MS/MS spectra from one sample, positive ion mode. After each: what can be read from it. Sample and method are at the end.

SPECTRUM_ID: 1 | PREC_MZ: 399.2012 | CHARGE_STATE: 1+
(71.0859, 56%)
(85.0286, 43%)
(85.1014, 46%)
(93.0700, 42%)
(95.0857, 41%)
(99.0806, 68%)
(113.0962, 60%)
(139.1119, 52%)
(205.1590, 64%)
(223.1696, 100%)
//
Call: The ion is C20H31O8+. RT 3.2 min.
Peak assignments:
- 71.0859 C5H11+
- 85.0286 C4H5O2+
- 85.1014 C6H13+
- 93.0700 C7H9+
- 95.0857 C7H11+
- 99.0806 C6H11O+
- 113.0962 C7H13O+
- 139.1119 C9H15O+
- 205.1590 C14H21O+
- 223.1696 C14H23O2+

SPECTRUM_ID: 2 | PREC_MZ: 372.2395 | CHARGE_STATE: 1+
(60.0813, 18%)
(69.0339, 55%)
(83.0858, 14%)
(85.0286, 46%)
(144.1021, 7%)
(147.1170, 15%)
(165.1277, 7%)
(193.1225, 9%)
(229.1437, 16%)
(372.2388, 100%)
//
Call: CAR 12:2;O2, C19H33NO6, [M+H]+; acylcarnitine by its class-specific fragments. RT 2.8 min.
Peak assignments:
- 60.0813 C3H10N+
- 69.0339 C4H5O+
- 83.0858 C6H11+
- 85.0286 C4H5O2+
- 144.1021 C7H14NO2+
- 147.1170 C11H15+
- 165.1277 C11H17O+
- 193.1225 C12H17O2+
- 229.1437 C12H21O4+
- 372.2388 C19H34NO6+ (precursor)

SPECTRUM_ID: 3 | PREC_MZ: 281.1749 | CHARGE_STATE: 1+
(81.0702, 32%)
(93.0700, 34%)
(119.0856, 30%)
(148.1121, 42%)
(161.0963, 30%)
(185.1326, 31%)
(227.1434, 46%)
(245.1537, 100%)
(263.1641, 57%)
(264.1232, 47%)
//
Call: The ion is C16H25O4+. RT 2.9 min.
Structure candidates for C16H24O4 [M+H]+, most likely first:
- CC1CCCC=CC2CC(O)CC2C(O)C=CC(=O)O1: 0.10
- none of these: 0.90
Peak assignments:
- 81.0702 C6H9+
- 93.0700 C7H9+
- 119.0856 C9H11+
- 161.0963 C11H13O+
- 185.1326 C14H17+ (C2H8O4 lost)
- 227.1434 C16H19O+ (3 H2O lost)
- 245.1537 C16H21O2+ (2 H2O lost)
- 263.1641 C16H23O3+ (H2O lost)

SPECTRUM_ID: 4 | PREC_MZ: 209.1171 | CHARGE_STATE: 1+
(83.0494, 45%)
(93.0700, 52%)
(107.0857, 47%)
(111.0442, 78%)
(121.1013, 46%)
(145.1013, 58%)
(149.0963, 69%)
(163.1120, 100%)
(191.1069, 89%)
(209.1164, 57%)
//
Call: The ion is C12H17O3+. RT 3.1 min.
Peak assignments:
- 83.0494 C5H7O+
- 93.0700 C7H9+
- 107.0857 C8H11+
- 111.0442 C6H7O2+ (C6H10O lost)
- 121.1013 C9H13+ (C3H4O3 lost)
- 145.1013 C11H13+ (CH2O2 + H2O lost)
- 149.0963 C10H13O+ (C2H4O2 lost)
- 163.1120 C11H15O+ (CH2O2 lost)
- 191.1069 C12H15O2+ (H2O lost)
- 209.1164 C12H17O3+ (precursor)

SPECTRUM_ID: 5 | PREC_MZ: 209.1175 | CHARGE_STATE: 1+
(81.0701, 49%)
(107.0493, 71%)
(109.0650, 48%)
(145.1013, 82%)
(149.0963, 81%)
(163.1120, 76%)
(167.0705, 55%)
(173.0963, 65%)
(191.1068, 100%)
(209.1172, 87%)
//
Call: The ion is C12H17O3+. RT 2.9 min.
Peak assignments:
- 81.0701 C6H9+
- 107.0493 C7H7O+
- 109.0650 C7H9O+
- 145.1013 C11H13+ (CH2O2 + H2O lost)
- 149.0963 C10H13O+ (C2H4O2 lost)
- 163.1120 C11H15O+ (CH2O2 lost)
- 167.0705 C9H11O3+ (C3H6 lost)
- 173.0963 C12H13O+ (2 H2O lost)
- 191.1068 C12H15O2+ (H2O lost)
- 209.1172 C12H17O3+ (precursor)

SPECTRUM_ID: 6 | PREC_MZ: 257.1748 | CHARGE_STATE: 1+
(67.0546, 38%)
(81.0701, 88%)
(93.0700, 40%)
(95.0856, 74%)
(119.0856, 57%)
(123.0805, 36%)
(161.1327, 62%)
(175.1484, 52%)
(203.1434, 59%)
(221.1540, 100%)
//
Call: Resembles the [M+H]+ spectrum of Brassylic acid (O=C(O)CCCCCCCCCCCC(=O)O, m/z 245.1747); the precursor differs by +C. (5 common, 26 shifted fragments) That gives C14H24O4 ([M+H]+). The scaffold is a hypothesis. RT 2.9 min.
Peak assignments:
- 67.0546 C5H7+
- 81.0701 C6H9+
- 93.0700 C7H9+
- 95.0856 C7H11+
- 119.0856 C9H11+
- 123.0805 C8H11O+
- 161.1327 C12H17+ (C2H8O4 lost)
- 175.1484 C13H19+ (CH6O4 lost)
- 203.1434 C14H19O+ (3 H2O lost)
- 221.1540 C14H21O2+ (2 H2O lost)

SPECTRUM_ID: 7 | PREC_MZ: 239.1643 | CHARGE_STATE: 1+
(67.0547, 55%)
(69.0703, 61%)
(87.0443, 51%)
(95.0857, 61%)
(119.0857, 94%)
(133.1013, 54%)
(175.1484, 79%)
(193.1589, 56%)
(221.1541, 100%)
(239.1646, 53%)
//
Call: The ion is C14H23O3+. RT 3.2 min.
Peak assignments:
- 67.0547 C5H7+
- 69.0703 C5H9+
- 87.0443 C4H7O2+
- 95.0857 C7H11+
- 119.0857 C9H11+
- 133.1013 C10H13+
- 175.1484 C13H19+ (CH2O2 + H2O lost)
- 193.1589 C13H21O+ (CH2O2 lost)
- 221.1541 C14H21O2+ (H2O lost)
- 239.1646 C14H23O3+ (precursor)

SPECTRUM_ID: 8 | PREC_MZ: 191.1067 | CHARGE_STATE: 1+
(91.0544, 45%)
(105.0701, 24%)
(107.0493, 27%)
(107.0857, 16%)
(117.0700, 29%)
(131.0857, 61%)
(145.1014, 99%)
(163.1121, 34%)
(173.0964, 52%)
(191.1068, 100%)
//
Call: The ion is C12H15O2+. RT 2.9 min.
Peak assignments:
- 91.0544 C7H7+
- 105.0701 C8H9+ (C4H6O2 lost)
- 107.0493 C7H7O+ (C5H8O lost)
- 107.0857 C8H11+ (C4H4O2 lost)
- 117.0700 C9H9+ (C3H6O2 lost)
- 131.0857 C10H11+ (C2H4O2 lost)
- 145.1014 C11H13+ (CH2O2 lost)
- 163.1121 C11H15O+ (CO lost)
- 173.0964 C12H13O+ (H2O lost)
- 191.1068 C12H15O2+ (precursor)

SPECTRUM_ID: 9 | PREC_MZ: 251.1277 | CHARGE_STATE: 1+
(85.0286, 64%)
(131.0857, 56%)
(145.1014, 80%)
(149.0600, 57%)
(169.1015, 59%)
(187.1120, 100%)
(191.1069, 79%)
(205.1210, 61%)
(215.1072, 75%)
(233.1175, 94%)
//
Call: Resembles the [M+H]+ spectrum of parthenolide (C=C1C(=O)OC2C1CCC(C)=CCCC1(C)OC21, m/z 249.1485); the precursor differs by +O -CH2. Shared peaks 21, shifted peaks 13. Formula C14H18O4, [M+H]+. The scaffold is a hypothesis. RT 3.2 min.
Peak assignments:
- 131.0857 C10H11+
- 145.1014 C11H13+
- 149.0600 C9H9O2+
- 187.1120 C13H15O+ (CH2O2 + H2O lost)
- 191.1069 C12H15O2+ (C2H4O2 lost)
- 215.1072 C14H15O2+ (2 H2O lost)
- 233.1175 C14H17O3+ (H2O lost)

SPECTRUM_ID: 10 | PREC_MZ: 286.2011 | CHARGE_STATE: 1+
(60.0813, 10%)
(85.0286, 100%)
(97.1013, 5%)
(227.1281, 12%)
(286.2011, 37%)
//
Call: The ion is C15H28NO4+. Class: Fatty Acyls. RT 3.0 min.
Peak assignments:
- 60.0813 C3H10N+
- 85.0286 C4H5O2+
- 97.1013 C7H13+
- 227.1281 C12H19O4+ (C3H9N lost)
- 286.2011 C15H28NO4+ (precursor)

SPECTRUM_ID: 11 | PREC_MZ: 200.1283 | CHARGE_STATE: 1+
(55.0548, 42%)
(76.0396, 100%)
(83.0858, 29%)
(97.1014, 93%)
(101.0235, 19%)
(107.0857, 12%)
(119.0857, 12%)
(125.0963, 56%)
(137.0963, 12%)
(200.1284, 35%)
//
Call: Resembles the [M+H]+ spectrum of *N=CC(=O)O with * = one 8:1 acyl chain (m/z 198.1125); the precursor differs by +H2. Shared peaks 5, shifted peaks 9. Ion C10H18NO3+, neutral C10H17NO3. The formula is firmer than the structure. RT 3.0 min.
Peak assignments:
- 55.0548 C4H7+
- 76.0396 C2H6NO2+
- 83.0858 C6H11+
- 97.1014 C7H13+
- 107.0857 C8H11+ (C2H7NO3 lost)
- 125.0963 C8H13O+ (C2H5NO2 lost)
- 200.1284 C10H18NO3+ (precursor)

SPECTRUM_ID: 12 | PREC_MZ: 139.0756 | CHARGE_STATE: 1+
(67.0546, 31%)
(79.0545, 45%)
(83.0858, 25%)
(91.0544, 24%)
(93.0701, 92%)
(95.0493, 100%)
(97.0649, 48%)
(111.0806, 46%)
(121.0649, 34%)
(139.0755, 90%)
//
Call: The ion is C8H11O2+. RT 2.9 min.
Peak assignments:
- 67.0546 C5H7+ (C3H4O2 lost)
- 79.0545 C6H7+ (C2H4O2 lost)
- 83.0858 C6H11+ (C2O2 lost)
- 91.0544 C7H7+ (CH4O2 lost)
- 93.0701 C7H9+ (CH2O2 lost)
- 95.0493 C6H7O+ (C2H4O lost)
- 97.0649 C6H9O+ (C2H2O lost)
- 111.0806 C7H11O+ (CO lost)
- 121.0649 C8H9O+ (H2O lost)
- 139.0755 C8H11O2+ (precursor)

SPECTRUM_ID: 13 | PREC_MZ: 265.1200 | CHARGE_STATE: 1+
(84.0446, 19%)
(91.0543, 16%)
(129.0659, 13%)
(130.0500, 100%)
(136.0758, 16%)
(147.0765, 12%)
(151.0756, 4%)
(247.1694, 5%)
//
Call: [M+H]+ of Phenylacetylglutamine (C13H16N2O4); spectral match. NC(=O)CCC(NC(=O)Cc1ccccc1)C(=O)O. Class: Organic acids and derivatives / Carboxylic acids and derivatives. RT 3.1 min.
Peak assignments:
- 84.0446 C4H6NO+
- 91.0543 C7H7+ benzyl/tropylium
- 129.0659 C5H9N2O2+
- 130.0500 C5H8NO3+ from *C(CCC(N)=O)C(=O)O
- 136.0758 C8H10NO+ from *NC(=O)Cc1ccccc1
- 147.0765 C5H11N2O3+ from *NC(CCC(N)=O)C(=O)O

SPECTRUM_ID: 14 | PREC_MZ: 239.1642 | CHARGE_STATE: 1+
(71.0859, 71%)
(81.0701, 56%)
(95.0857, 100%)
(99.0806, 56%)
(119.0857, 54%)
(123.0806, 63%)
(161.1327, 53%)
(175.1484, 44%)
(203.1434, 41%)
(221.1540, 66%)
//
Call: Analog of FA 18:3;O; mass difference -56.0626, -C4H8. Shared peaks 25, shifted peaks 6. That gives C14H22O3 ([M+H]+). Treat the relationship as a lead only. RT 3.0 min.
Peak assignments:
- 71.0859 C5H11+
- 81.0701 C6H9+
- 95.0857 C7H11+
- 99.0806 C6H11O+
- 119.0857 C9H11+
- 123.0806 C8H11O+
- 161.1327 C12H17+ (C2H6O3 lost)
- 175.1484 C13H19+ (CH2O2 + H2O lost)
- 221.1540 C14H21O2+ (H2O lost)

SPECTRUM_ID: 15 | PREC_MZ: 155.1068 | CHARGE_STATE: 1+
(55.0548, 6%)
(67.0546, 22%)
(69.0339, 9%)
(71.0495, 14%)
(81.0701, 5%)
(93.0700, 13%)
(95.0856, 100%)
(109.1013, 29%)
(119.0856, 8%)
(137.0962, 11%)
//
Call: Likely formula C9H14O2 ([M+H]+, ion C9H15O2+). RT 3.0 min.
Structure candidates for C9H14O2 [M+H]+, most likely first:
- 5-pent-1-enyloxolan-2-one, CCCC=CC1CCC(=O)O1: 0.21
- none of these: 0.79
Peak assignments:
- 55.0548 C4H7+
- 67.0546 C5H7+ (C4H8O2 lost)
- 69.0339 C4H5O+ (C5H10O lost)
- 71.0495 C4H7O+ (C5H8O lost)
- 81.0701 C6H9+ (C3H6O2 lost)
- 93.0700 C7H9+ (C2H6O2 lost)
- 95.0856 C7H11+ (C2H4O2 lost)
- 109.1013 C8H13+ (CH2O2 lost)
- 119.0856 C9H11+ (2 H2O lost)
- 137.0962 C9H13O+ (H2O lost)

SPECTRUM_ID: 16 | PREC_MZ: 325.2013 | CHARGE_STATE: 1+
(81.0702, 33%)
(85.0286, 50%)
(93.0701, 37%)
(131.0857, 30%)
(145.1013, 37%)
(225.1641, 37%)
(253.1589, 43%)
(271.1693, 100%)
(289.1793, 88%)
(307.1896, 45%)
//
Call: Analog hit: FA 18:2;O3 | [M+H-H2O]+ | delta +13.9793 | +O -H2. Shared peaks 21, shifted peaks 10. That gives C18H29O5+. The scaffold is a hypothesis. RT 3.2 min.
Peak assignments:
- 81.0702 C6H9+
- 93.0701 C7H9+
- 131.0857 C10H11+
- 145.1013 C11H13+
- 253.1589 C18H21O+ (H8O4 lost)
- 271.1693 C18H23O2+ (3 H2O lost)
- 289.1793 C18H25O3+ (2 H2O lost)
- 307.1896 C18H27O4+ (H2O lost)

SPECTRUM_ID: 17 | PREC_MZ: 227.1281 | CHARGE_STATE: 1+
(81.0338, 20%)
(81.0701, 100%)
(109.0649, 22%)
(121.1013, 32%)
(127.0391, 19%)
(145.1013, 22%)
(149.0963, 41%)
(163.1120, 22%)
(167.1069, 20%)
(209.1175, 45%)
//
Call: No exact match. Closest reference: a known compound, CC(=O)CCCCC(=O)CCCCC(=O)O ([M+H-H2O]+ 211.1329), shifted by +15.9949 (+O). (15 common, 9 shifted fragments) That gives C12H19O4+. The link is tentative. RT 2.9 min.
Peak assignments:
- 81.0338 C5H5O+
- 81.0701 C6H9+
- 109.0649 C7H9O+
- 121.1013 C9H13+
- 127.0391 C6H7O3+
- 149.0963 C10H13O+ (C2H6O3 lost)
- 163.1120 C11H15O+ (CH2O2 + H2O lost)
- 167.1069 C10H15O2+ (C2H4O2 lost)
- 209.1175 C12H17O3+ (H2O lost)

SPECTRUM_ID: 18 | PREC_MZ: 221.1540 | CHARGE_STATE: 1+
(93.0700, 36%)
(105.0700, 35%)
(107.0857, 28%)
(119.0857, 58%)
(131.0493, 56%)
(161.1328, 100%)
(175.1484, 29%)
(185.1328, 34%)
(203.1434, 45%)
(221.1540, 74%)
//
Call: The ion is C14H21O2+. RT 3.0 min.
Peak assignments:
- 93.0700 C7H9+
- 105.0700 C8H9+
- 107.0857 C8H11+
- 119.0857 C9H11+
- 161.1328 C12H17+ (C2H4O2 lost)
- 175.1484 C13H19+ (CH2O2 lost)
- 185.1328 C14H17+ (2 H2O lost)
- 203.1434 C14H19O+ (H2O lost)
- 221.1540 C14H21O2+ (precursor)

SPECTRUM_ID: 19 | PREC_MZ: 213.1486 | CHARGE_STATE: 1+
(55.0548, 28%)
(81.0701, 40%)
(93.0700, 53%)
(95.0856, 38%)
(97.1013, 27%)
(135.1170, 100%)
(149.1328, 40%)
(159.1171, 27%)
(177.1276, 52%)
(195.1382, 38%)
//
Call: The ion is C12H21O3+. RT 3.0 min.
Peak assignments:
- 55.0548 C4H7+
- 81.0701 C6H9+
- 93.0700 C7H9+
- 95.0856 C7H11+
- 97.1013 C7H13+
- 135.1170 C10H15+ (C2H6O3 lost)
- 149.1328 C11H17+ (CH2O2 + H2O lost)
- 159.1171 C12H15+ (3 H2O lost)
- 177.1276 C12H17O+ (2 H2O lost)
- 195.1382 C12H19O2+ (H2O lost)

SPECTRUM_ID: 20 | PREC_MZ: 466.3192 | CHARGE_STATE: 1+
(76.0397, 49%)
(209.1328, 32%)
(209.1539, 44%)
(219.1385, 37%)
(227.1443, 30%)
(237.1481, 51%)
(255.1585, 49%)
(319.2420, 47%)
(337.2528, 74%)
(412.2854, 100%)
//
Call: Level 3: C26H43NO6 | [M+H]+ | glycocholic acid or isomer | CC(CCC(=O)NCC(=O)O)C1CCC2C3C(O)CC4CC(O)CCC4(C)C3CC(O)C12C. (Lipids and lipid-like molecules / Steroids and steroid derivatives). RT 3.1 min.
Peak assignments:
- 76.0397 C2H6NO2+
- 209.1328 C16H17+
- 227.1443 C16H19O+
- 319.2420 C24H31+
- 337.2528 C24H33O+
- 412.2854 C26H38NO3+ (3 H2O lost)

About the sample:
Species: Homo sapiens
Instrument: Q Exactive
Sample metadata: method: C18 positive ESI, Q Exactive; clinical group: healthy; material: urine; extract: methanol
Project: Amerindians UrbanizationGradient
Keywords: feces, urine, skin, urban
